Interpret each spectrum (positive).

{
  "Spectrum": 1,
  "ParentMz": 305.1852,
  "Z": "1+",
  "data": [[95.086, 70, "C7H11+"], [108.081, 68, "C7H10N+"], [124.076, 73, "C7H10NO+"], [138.091, 162, "C8H12NO+"], [166.086, 284, "C9H12NO2+"], [168.102, 52, "C9H14NO2+"], [180.102, 999, "C10H14NO2+"], [181.105, 43], [245.165, 161, "C15H21N2O+ (C2H4O2 lost)"], [305.186, 112, "precursor"]]
}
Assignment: Ion formula C17H25N2O3+; adduct and structure open. Estimated probability 0.98. RT = 175 s

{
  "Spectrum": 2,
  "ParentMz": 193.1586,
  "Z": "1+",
  "data": [[55.055, 95, "C4H7+"], [71.049, 211, "C4H7O+"], [79.055, 102, "C6H7+"], [81.070, 128, "C6H9+"], [91.054, 89, "C7H7+"], [93.070, 234, "C7H9+"], [95.086, 136, "C7H11+ (C6H10O lost)"], [99.044, 240], [105.070, 591, "C8H9+ (C5H12O lost)"], [107.086, 999, "C8H11+ (C5H10O lost)"], [119.086, 360, "C9H11+ (C4H10O lost)"], [133.065, 103], [133.101, 825], [134.105, 67], [135.081, 81, "C9H11O+ (C4H10 lost)"], [135.117, 723], [147.117, 279, "C11H15+ (C2H6O lost)"], [157.101, 71], [161.060, 99], [175.112, 129], [175.148, 521, "C13H19+ (H2O lost)"], [193.157, 283, "precursor"]]
}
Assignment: Ion formula C13H21O+; adduct and structure open. Estimated probability 1.00. RT = 176 s

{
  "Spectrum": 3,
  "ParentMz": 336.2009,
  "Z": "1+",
  "data": [[93.070, 98, "C7H9+"], [95.086, 104, "C7H11+"], [121.101, 400], [126.091, 116], [135.117, 148], [138.091, 116], [139.112, 239, "C9H15O+"], [145.101, 114, "C11H13+"], [148.076, 203], [163.112, 335, "C11H15O+"], [164.071, 158, "C9H10NO2+"], [166.086, 483, "C9H12NO2+"], [181.122, 151, "C11H17O2+"], [182.081, 109, "C9H12NO3+"], [191.107, 103, "C12H15O2+"], [194.081, 112], [210.113, 379], [227.128, 324, "C12H19O4+"], [245.138, 967, "C12H21O5+ (C3H9NO2 lost)"], [273.160, 102], [283.154, 144, "C15H23O5+ (2 H2O + NH3 lost)"], [301.164, 999, "C15H25O6+ (H2O + NH3 lost)"]]
}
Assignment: Ion formula C15H30NO7+; adduct and structure open. Estimated probability 0.99. RT = 163 s

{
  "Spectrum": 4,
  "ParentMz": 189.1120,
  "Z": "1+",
  "data": [[55.055, 246, "C4H7+"], [67.055, 91, "C5H7+"], [69.034, 73, "C4H5O+"], [69.070, 49, "C5H9+"], [79.054, 66, "C6H7+"], [81.070, 85, "C6H9+"], [83.086, 326, "C6H11+"], [93.070, 44, "C7H9+ (C2H8O4 lost)"], [97.101, 999, "C7H13+ (C2H4O4 lost)"], [107.086, 212, "C8H11+ (CH6O4 lost)"], [125.096, 924, "C8H13O+ (CH2O2 + H2O lost)"], [135.080, 68, "C9H11O+ (3 H2O lost)"], [153.091, 53, "C9H13O2+ (2 H2O lost)"], [171.102, 57, "C9H15O3+ (H2O lost)"], [189.112, 293, "precursor"]]
}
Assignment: C9H17O4+; most likely C9H16O4 as [M+H]+. No structure assigned. Estimated probability 0.98. RT = 165 s.
Chance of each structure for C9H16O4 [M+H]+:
  Azelaic acid, O=C(O)CCCCCCCC(=O)O 0.43
  3-ethylheptanedioic acid, CCC(CCCC(=O)O)CC(=O)O 0.03
  3,4-dimethylheptanedioic acid, CC(CCC(=O)O)C(C)CC(=O)O 0.03
  something else 0.51

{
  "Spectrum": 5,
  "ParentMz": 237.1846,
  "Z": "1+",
  "data": [[67.055, 88, "C5H7+"], [69.070, 103, "C5H9+"], [81.070, 351, "C6H9+"], [83.086, 84, "C6H11+"], [93.070, 64, "C7H9+"], [95.086, 999, "C7H11+"], [97.101, 125, "C7H13+"], [107.086, 130, "C8H11+"], [109.101, 542, "C8H13+"], [111.117, 68, "C8H15+"], [121.101, 339], [123.117, 228, "C9H15+"], [133.101, 53], [135.117, 78], [137.133, 124, "C10H17+"], [139.112, 89, "C9H15O+ (C6H10O lost)"], [151.112, 72, "C10H15O+ (C5H10O lost)"], [159.117, 51, "C12H15+ (C3H10O2 lost)"], [163.112, 73, "C11H15O+ (C4H10O lost)"], [177.164, 144, "C13H21+ (C2H4O2 lost)"], [219.174, 71, "C15H23O+ (H2O lost)"], [237.185, 351, "precursor"]]
}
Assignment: C15H25O2+; most likely C15H24O2 as [M+H]+. No structure assigned. Estimated probability 0.87. RT = 174 s

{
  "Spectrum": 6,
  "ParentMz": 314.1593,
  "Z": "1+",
  "data": [[55.055, 123, "C4H7+"], [83.086, 318, "C6H11+"], [126.091, 999, "C7H12NO+"], [196.133, 65, "C11H18NO2+"], [236.128, 160, "C13H18NO3+ (C2H6O3 lost)"], [250.144, 64, "C14H20NO3+ (CH2O2 + H2O lost)"], [278.138, 107, "C15H20NO4+ (2 H2O lost)"], [296.149, 114, "C15H22NO5+ (H2O lost)"], [314.159, 107, "precursor"]]
}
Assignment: Ion formula C15H24NO6+; adduct and structure open. Estimated probability 0.97. RT = 168 s

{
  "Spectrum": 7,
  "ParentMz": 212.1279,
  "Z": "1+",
  "data": [[55.055, 326, "C4H7+"], [83.086, 701, "C6H11+"], [93.070, 45, "C7H9+"], [95.086, 59, "C7H11+"], [97.101, 91, "C7H13+"], [98.060, 78, "C5H8NO+"], [99.044, 74, "C5H7O2+"], [107.086, 70, "C8H11+"], [109.065, 54, "C7H9O+"], [109.101, 74, "C8H13+"], [124.112, 105, "C8H14N+ (C3H4O3 lost)"], [125.060, 47, "C7H9O2+ (C4H9NO lost)"], [125.096, 66, "C8H13O+ (C3H5NO2 lost)"], [126.091, 999, "C7H12NO+ (C4H6O2 lost)"], [133.101, 47], [135.117, 70], [138.128, 133, "C9H16N+ (C2H2O3 lost)"], [152.107, 81, "C9H14NO+ (C2H4O2 lost)"], [153.091, 88, "C9H13O2+ (C2H5NO lost)"], [166.123, 223, "C10H16NO+ (CH2O2 lost)"], [194.118, 495, "C11H16NO2+ (H2O lost)"], [212.128, 500, "precursor"]]
}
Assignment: Ion formula C11H18NO3+; adduct and structure open. Estimated probability 1.00. RT = 167 s

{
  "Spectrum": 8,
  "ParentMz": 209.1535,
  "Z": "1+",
  "data": [[69.034, 135, "C4H5O+"], [71.050, 100, "C4H7O+"], [81.070, 141, "C6H9+"], [93.070, 134, "C7H9+"], [95.086, 127, "C7H11+"], [99.044, 217, "C5H7O2+"], [107.086, 352, "C8H11+"], [109.065, 159, "C7H9O+"], [109.101, 147, "C8H13+"], [121.101, 277], [123.080, 175, "C8H11O+ (C5H10O lost)"], [124.076, 113], [125.060, 150, "C7H9O2+ (C6H12 lost)"], [133.101, 999], [135.080, 250, "C9H11O+ (C4H10O lost)"], [137.096, 808, "C9H13O+ (C4H8O lost)"], [149.096, 173, "C10H13O+ (C3H8O lost)"], [149.133, 217, "C11H17+ (C2H4O2 lost)"], [151.112, 348, "C10H15O+ (C3H6O lost)"], [163.112, 108, "C11H15O+ (C2H6O lost)"], [173.133, 169, "C13H17+ (2 H2O lost)"], [191.143, 190, "C13H19O+ (H2O lost)"]]
}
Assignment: Ion formula C13H21O2+; adduct and structure open. Estimated probability 1.00. RT = 160 s

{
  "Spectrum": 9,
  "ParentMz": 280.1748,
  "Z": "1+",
  "data": [[55.055, 70, "C4H7+"], [67.055, 59, "C5H7+"], [83.086, 108, "C6H11+"], [97.101, 409, "C7H13+"], [107.086, 100, "C8H11+"], [125.096, 659, "C8H13O+"], [135.080, 56, "C9H11O+"], [143.107, 43, "C8H15O2+"], [153.091, 54, "C9H13O2+"], [171.102, 197, "C9H15O3+"], [189.112, 658, "C9H17O4+ (C3H9NO2 lost)"], [227.128, 999, "C12H19O4+ (2 H2O + NH3 lost)"], [228.131, 49], [245.138, 787, "C12H21O5+ (H2O + NH3 lost)"], [246.142, 42]]
}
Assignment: C12H26NO6+; most likely C12H22O6 as [M+NH4]+. No structure assigned. Estimated probability 1.00. RT = 158 s

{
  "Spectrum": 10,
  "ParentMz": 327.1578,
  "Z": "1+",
  "data": [[59.050, 307, "C3H7O+"], [81.070, 73, "C6H9+"], [85.065, 69, "C5H9O+"], [93.070, 80, "C7H9+"], [99.044, 94, "C5H7O2+"], [105.070, 76, "C8H9+"], [107.086, 119, "C8H11+"], [109.065, 97, "C7H9O+"], [121.065, 75, "C8H9O+"], [123.081, 86, "C8H11O+"], [125.096, 137, "C8H13O+"], [131.049, 140, "C9H7O+"], [133.065, 397, "C9H9O+"], [135.080, 114, "C9H11O+"], [137.060, 999, "C8H9O2+"], [143.107, 72, "C8H15O2+"], [145.065, 68, "C10H9O+"], [151.075, 153, "C9H11O2+"], [163.075, 713, "C10H11O2+"], [291.194, 97], [295.132, 104, "C19H19O3+ (CH4O lost)"], [327.159, 79, "precursor"]]
}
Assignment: Ion formula C20H23O4+; adduct and structure open. Estimated probability 1.00. RT = 173 s

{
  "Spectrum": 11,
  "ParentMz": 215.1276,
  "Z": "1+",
  "data": [[67.055, 116, "C5H7+"], [79.054, 49, "C6H7+"], [81.070, 139, "C6H9+"], [86.060, 73], [91.054, 201, "C7H7+"], [93.070, 86, "C7H9+"], [95.086, 120, "C7H11+"], [105.070, 190, "C8H9+"], [107.086, 167, "C8H11+"], [109.101, 318, "C8H13+"], [119.086, 66, "C9H11+ (C2H8O4 lost)"], [123.080, 400, "C8H11O+ (C3H8O3 lost)"], [123.117, 72, "C9H15+ (C2H4O4 lost)"], [133.101, 999], [143.086, 54, "C11H11+ (H8O4 lost)"], [151.075, 380], [151.112, 614, "C10H15O+ (CH2O2 + H2O lost)"], [161.096, 199, "C11H13O+ (3 H2O lost)"], [169.122, 59, "C10H17O2+ (CH2O2 lost)"], [179.107, 166, "C11H15O2+ (2 H2O lost)"], [197.117, 81], [215.128, 354, "precursor"]]
}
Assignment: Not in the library, but it fragments like FA 12:2;O2 offset by -14.0157 = -CH2. That gives C11H18O4 ([M+H]+). The formula is firmer than the structure. RT = 160 s

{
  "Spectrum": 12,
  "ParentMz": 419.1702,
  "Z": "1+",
  "data": [[107.049, 94, "C7H7O+"], [135.117, 50], [145.065, 73, "C10H9O+"], [159.081, 73], [167.070, 589, "C9H11O3+"], [173.060, 230, "C11H9O2+"], [187.075, 79, "C12H11O2+"], [190.062, 49], [205.086, 310, "C12H13O3+"], [217.086, 280, "C13H13O3+"], [219.101, 45, "C13H15O3+"], [247.096, 148, "C14H15O4+"], [291.101, 59, "C19H15O3+"], [315.086, 425, "C17H15O6+"], [323.127, 55], [330.110, 999, "C18H18O6+•"], [331.114, 103], [343.118, 76, "C19H19O6+ (C3H8O2 lost)"], [351.123, 100, "C21H19O5+ (CH8O3 lost)"], [369.134, 44], [383.149, 145], [401.159, 59]]
}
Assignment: Tentative: syringaresinol (C22H26O8, [M+H]+), COc1cc(C2OCC3C(c4cc(OC)c(O)c(OC)c4)OCC23)cc(OC)c1O, or a close isomer. RT = 160 s

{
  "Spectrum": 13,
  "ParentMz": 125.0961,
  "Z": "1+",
  "data": [[55.018, 148, "C3H3O+ (C5H10 lost)"], [55.055, 999, "C4H7+ (C4H6O lost)"], [67.055, 157, "C5H7+ (C3H6O lost)"], [69.034, 66, "C4H5O+ (C4H8 lost)"], [69.070, 242, "C5H9+ (C3H4O lost)"], [79.054, 236, "C6H7+ (C2H6O lost)"], [81.070, 389, "C6H9+ (C2H4O lost)"], [83.049, 107, "C5H7O+ (C3H6 lost)"], [83.086, 136, "C6H11+ (C2H2O lost)"], [84.960, 41], [97.101, 429, "C7H13+ (CO lost)"], [107.086, 208, "C8H11+ (H2O lost)"], [125.096, 855, "precursor"]]
}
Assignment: Ion formula C8H13O+; adduct and structure open. Estimated probability 1.00. RT = 165 s

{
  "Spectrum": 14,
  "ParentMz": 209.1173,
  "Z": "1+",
  "data": [[55.018, 270, "C3H3O+"], [67.055, 711, "C5H7+"], [79.054, 461, "C6H7+"], [81.034, 999, "C5H5O+"], [81.070, 624, "C6H9+"], [83.049, 279, "C5H7O+"], [91.054, 316, "C7H7+"], [93.070, 575, "C7H9+"], [95.049, 402, "C6H7O+"], [99.044, 303, "C5H7O2+"], [107.049, 552, "C7H7O+"], [107.086, 390, "C8H11+"], [111.044, 333, "C6H7O2+ (C6H10O lost)"], [119.086, 285, "C9H11+ (C3H6O3 lost)"], [121.101, 628], [131.086, 284, "C10H11+ (C2H6O3 lost)"], [135.117, 360], [145.101, 671, "C11H13+ (CH2O2 + H2O lost)"], [149.096, 339, "C10H13O+ (C2H4O2 lost)"], [163.112, 584, "C11H15O+ (CH2O2 lost)"], [173.096, 438, "C12H13O+ (2 H2O lost)"], [191.106, 364, "C12H15O2+ (H2O lost)"]]
}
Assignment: Ion formula C12H17O3+; adduct and structure open. Estimated probability 1.00. RT = 169 s

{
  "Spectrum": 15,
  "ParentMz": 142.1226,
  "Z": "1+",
  "data": [[55.018, 9, "C3H3O+ (C5H13N lost)"], [55.055, 106, "C4H7+ (C4H9NO lost)"], [57.070, 81, "C4H9+ (C4H7NO lost)"], [67.055, 15, "C5H7+ (C3H9NO lost)"], [69.034, 10, "C4H5O+ (C4H11N lost)"], [69.070, 40, "C5H9+ (C3H7NO lost)"], [71.049, 18, "C4H7O+ (C4H9N lost)"], [72.081, 23, "C4H10N+ (C4H6O lost)"], [79.018, 41], [79.054, 12, "C6H7+ (C2H9NO lost)"], [81.070, 35, "C6H9+ (C2H7NO lost)"], [83.086, 60, "C6H11+ (C2H5NO lost)"], [85.028, 12], [85.065, 22, "C5H9O+ (C3H7N lost)"], [86.097, 24, "C5H12N+ (C3H4O lost)"], [88.023, 20], [95.086, 33, "C7H11+ (CH5NO lost)"], [97.065, 28, "C6H9O+ (C2H7N lost)"], [97.101, 130, "C7H13+ (CH3NO lost)"], [107.086, 25, "C8H11+ (H2O + NH3 lost)"], [125.096, 35, "C8H13O+ (NH3 lost)"], [142.123, 999, "precursor"]]
}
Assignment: Best ion formula, uncertain: C8H16NO+. Estimated probability 0.63. RT = 166 s

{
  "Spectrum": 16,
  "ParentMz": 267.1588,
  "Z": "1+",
  "data": [[97.065, 89, "C6H9O+"], [99.044, 303, "C5H7O2+"], [101.060, 101, "C5H9O2+"], [107.086, 104, "C8H11+"], [111.080, 99, "C7H11O+"], [121.101, 112], [123.080, 195, "C8H11O+"], [125.060, 168, "C7H9O2+"], [125.096, 106, "C8H13O+"], [141.091, 114, "C8H13O2+"], [149.096, 210, "C10H13O+"], [167.107, 225, "C10H15O2+"], [171.117, 92, "C13H15+ (C2H8O4 lost)"], [173.096, 100, "C12H13O+ (C3H10O3 lost)"], [189.127, 178, "C13H17O+ (C2H6O3 lost)"], [191.107, 259, "C12H15O2+ (C3H8O2 lost)"], [207.138, 175, "C13H19O2+ (C2H4O2 lost)"], [209.117, 999, "C12H17O3+ (C3H6O lost)"], [231.138, 198, "C15H19O2+ (2 H2O lost)"], [245.070, 108], [249.148, 476, "C15H21O3+ (H2O lost)"], [267.158, 252, "precursor"]]
}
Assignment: Ion formula C15H23O4+; adduct and structure open. Estimated probability 1.00. RT = 166 s

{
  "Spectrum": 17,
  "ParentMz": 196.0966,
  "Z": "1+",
  "data": [[81.070, 53, "C6H9+"], [93.070, 64, "C7H9+"], [95.086, 65, "C7H11+"], [99.044, 38, "C5H7O2+ (C5H7NO lost)"], [105.070, 50, "C8H9+ (C2H5NO3 lost)"], [107.086, 59, "C8H11+ (C2H3NO3 lost)"], [108.081, 759, "C7H10N+ (C3H4O3 lost)"], [119.086, 37, "C9H11+ (CH3NO3 lost)"], [121.101, 41], [123.080, 121, "C8H11O+ (C2H3NO2 lost)"], [133.101, 62], [135.080, 55, "C9H11O+ (CH3NO2 lost)"], [135.117, 63], [136.076, 134, "C8H10NO+ (C2H4O2 lost)"], [137.096, 62, "C9H13O+ (CHNO2 lost)"], [149.096, 39], [150.091, 55, "C9H12NO+ (CH2O2 lost)"], [151.039, 38, "C8H7O3+ (C2H7N lost)"], [151.076, 76, "C9H11O2+ (CH3NO lost)"], [168.102, 55, "C9H14NO2+ (CO lost)"], [179.107, 39], [196.097, 999, "precursor"]]
}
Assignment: Ion formula C10H14NO3+; adduct and structure open. Estimated probability 0.99. RT = 160 s

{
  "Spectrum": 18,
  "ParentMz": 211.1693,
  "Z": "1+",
  "data": [[55.055, 73, "C4H7+"], [67.055, 83, "C5H7+"], [69.070, 143, "C5H9+"], [81.070, 159, "C6H9+"], [83.049, 115, "C5H7O+"], [83.086, 113, "C6H11+"], [93.070, 77, "C7H9+"], [95.086, 313, "C7H11+"], [107.086, 207, "C8H11+"], [109.065, 113, "C7H9O+"], [109.101, 999, "C8H13+"], [119.086, 256], [121.101, 127], [123.080, 146, "C8H11O+ (C5H12O lost)"], [123.117, 95, "C9H15+ (C4H8O2 lost)"], [133.101, 238], [135.117, 878], [137.096, 190, "C9H13O+ (C4H10O lost)"], [151.112, 111, "C10H15O+ (C3H8O lost)"], [151.148, 139, "C11H19+ (C2H4O2 lost)"], [175.148, 279, "C13H19+ (2 H2O lost)"], [193.159, 206, "C13H21O+ (H2O lost)"]]
}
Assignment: Ion formula C13H23O2+; adduct and structure open. Estimated probability 1.00. RT = 163 s

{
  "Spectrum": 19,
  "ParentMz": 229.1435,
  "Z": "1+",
  "data": [[67.055, 219, "C5H7+"], [81.070, 278, "C6H9+"], [83.086, 83, "C6H11+"], [91.054, 135, "C7H7+"], [93.070, 75, "C7H9+"], [95.086, 67, "C7H11+"], [97.065, 78, "C6H9O+"], [105.070, 185, "C8H9+"], [107.086, 99, "C8H11+"], [109.101, 248, "C8H13+"], [119.086, 179, "C9H11+"], [121.101, 145], [123.117, 222, "C9H15+"], [133.101, 82], [147.117, 999, "C11H15+ (CH6O4 lost)"], [157.101, 197, "C12H13+ (H8O4 lost)"], [165.128, 453, "C11H17O+ (CH2O2 + H2O lost)"], [173.117, 64], [175.112, 229, "C12H15O+ (3 H2O lost)"], [193.122, 104, "C12H17O2+ (2 H2O lost)"], [194.117, 83], [229.143, 925, "precursor"]]
}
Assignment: Tentative: FA 12:2;O2 (C12H20O4, [M+H]+). RT = 169 s

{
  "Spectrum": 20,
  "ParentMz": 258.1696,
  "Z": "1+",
  "data": [[55.055, 69, "C4H7+"], [81.070, 72, "C6H9+"], [93.070, 93, "C7H9+"], [95.086, 999, "C7H11+"], [101.060, 366, "C5H9O2+"], [107.086, 62, "C8H11+"], [119.086, 121, "C9H11+"], [121.101, 598], [123.080, 52, "C8H11O+"], [129.055, 401, "C6H9O3+"], [135.117, 59], [137.096, 66, "C9H13O+"], [139.112, 303, "C9H15O+"], [145.101, 76, "C11H13+"], [163.112, 325, "C11H15O+ (C2H9NO3 lost)"], [165.091, 89, "C10H13O2+ (C3H11NO2 lost)"], [177.127, 47, "C12H17O+ (CH7NO3 lost)"], [181.122, 619, "C11H17O2+ (C2H7NO2 lost)"], [183.102, 221, "C10H15O3+ (C3H9NO lost)"], [205.122, 156, "C13H17O2+ (2 H2O + NH3 lost)"], [223.133, 287, "C13H19O3+ (H2O + NH3 lost)"], [241.144, 560, "C13H21O4+ (NH3 lost)"]]
}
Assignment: Ion formula C13H24NO4+; adduct and structure open. Estimated probability 1.00. RT = 175 s

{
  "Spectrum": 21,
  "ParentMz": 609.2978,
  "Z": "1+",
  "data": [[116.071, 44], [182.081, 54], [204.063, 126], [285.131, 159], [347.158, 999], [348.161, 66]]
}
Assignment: Unassigned. RT = 158 s

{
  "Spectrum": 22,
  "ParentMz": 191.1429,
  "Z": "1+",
  "data": [[57.070, 75, "C4H9+"], [69.034, 58, "C4H5O+"], [84.015, 94], [93.020, 73], [105.070, 47, "C8H9+ (C5H10O lost)"], [107.086, 147, "C8H11+ (C5H8O lost)"], [109.101, 55, "C8H13+ (C5H6O lost)"], [121.101, 96], [131.086, 80, "C10H11+ (C3H8O lost)"], [133.101, 999], [135.080, 45, "C9H11O+ (C4H8 lost)"], [137.096, 204, "C9H13O+ (C4H6 lost)"], [145.101, 63, "C11H13+ (C2H6O lost)"], [146.060, 89], [149.012, 107], [149.133, 113, "C11H17+ (C2H2O lost)"], [160.057, 104], [162.055, 134], [163.058, 56], [169.062, 53], [173.133, 121, "C13H17+ (H2O lost)"], [191.142, 155, "precursor"]]
}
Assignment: Ion formula C13H19O+; adduct and structure open. Estimated probability 1.00. RT = 159 s.
Chance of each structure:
  CC1=CC(=O)CC(C)(C)C1C=CC(C)O as [M+H-H2O]+ 0.04
  4-(2,6,6-Trimethylcyclohexa-1,3-dienyl)but-3-en-2-one, CC(=O)C=CC1=C(C)C=CCC1(C)C as [M+H]+ 0.04
  CC(=O)C=CC1C(C)=CCC(O)C1(C)C as [M+H-H2O]+ 0.04
  Megastigmatrienone, C=CC=CC1C(C)=CC(=O)CC1(C)C as [M+H]+ 0.03
  something else 0.85

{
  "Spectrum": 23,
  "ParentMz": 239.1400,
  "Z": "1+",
  "data": [[55.055, 300, "C4H7+"], [83.086, 635, "C6H11+"], [126.091, 999, "C7H12NO+"]]
}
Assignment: Ion formula C12H19N2O3+; adduct and structure open. Estimated probability 0.99. RT = 161 s

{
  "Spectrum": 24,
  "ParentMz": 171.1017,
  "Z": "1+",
  "data": [[55.018, 88, "C3H3O+"], [55.055, 999, "C4H7+"], [67.055, 171, "C5H7+"], [69.034, 91, "C4H5O+"], [69.070, 153, "C5H9+"], [79.054, 199, "C6H7+ (C3H8O3 lost)"], [81.070, 198, "C6H9+ (C3H6O3 lost)"], [83.049, 63, "C5H7O+ (C4H8O2 lost)"], [83.086, 647, "C6H11+ (C3H4O3 lost)"], [93.070, 57, "C7H9+ (C2H6O3 lost)"], [97.101, 999, "C7H13+ (C2H2O3 lost)"], [107.086, 243, "C8H11+ (CH2O2 + H2O lost)"], [125.096, 268, "C8H13O+ (CH2O2 lost)"]]
}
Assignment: Ion formula C9H15O3+; adduct and structure open. Likely class: Lactones. Estimated probability 1.00. RT = 164 s

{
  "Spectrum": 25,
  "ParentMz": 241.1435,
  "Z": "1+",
  "data": [[55.055, 153, "C4H7+"], [81.070, 210, "C6H9+"], [93.070, 245, "C7H9+"], [95.086, 921, "C7H11+"], [99.044, 140, "C5H7O2+"], [101.060, 612, "C5H9O2+"], [107.086, 167, "C8H11+"], [119.086, 166, "C9H11+"], [121.065, 162, "C8H9O+"], [121.101, 999], [125.096, 186, "C8H13O+"], [129.055, 385, "C6H9O3+"], [135.117, 149], [137.096, 282, "C9H13O+"], [139.112, 484, "C9H15O+"], [145.101, 174, "C11H13+ (C2H8O4 lost)"], [163.112, 446, "C11H15O+ (C2H6O3 lost)"], [177.127, 154, "C12H17O+ (CH2O2 + H2O lost)"], [181.122, 753, "C11H17O2+ (C2H4O2 lost)"], [205.123, 324, "C13H17O2+ (2 H2O lost)"], [223.133, 269, "C13H19O3+ (H2O lost)"], [241.144, 279, "precursor"]]
}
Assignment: Ion formula C13H21O4+; adduct and structure open. Estimated probability 0.99. RT = 175 s

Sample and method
Sample origin: Homo sapiens
MS platform: Q Exactive
Sample metadata: material: feces; clinical group: healthy; method: C18 positive ESI, Q Exactive; extract: ethanol-water (9:1)
Data set: Amerindians UrbanizationGradient
Accession: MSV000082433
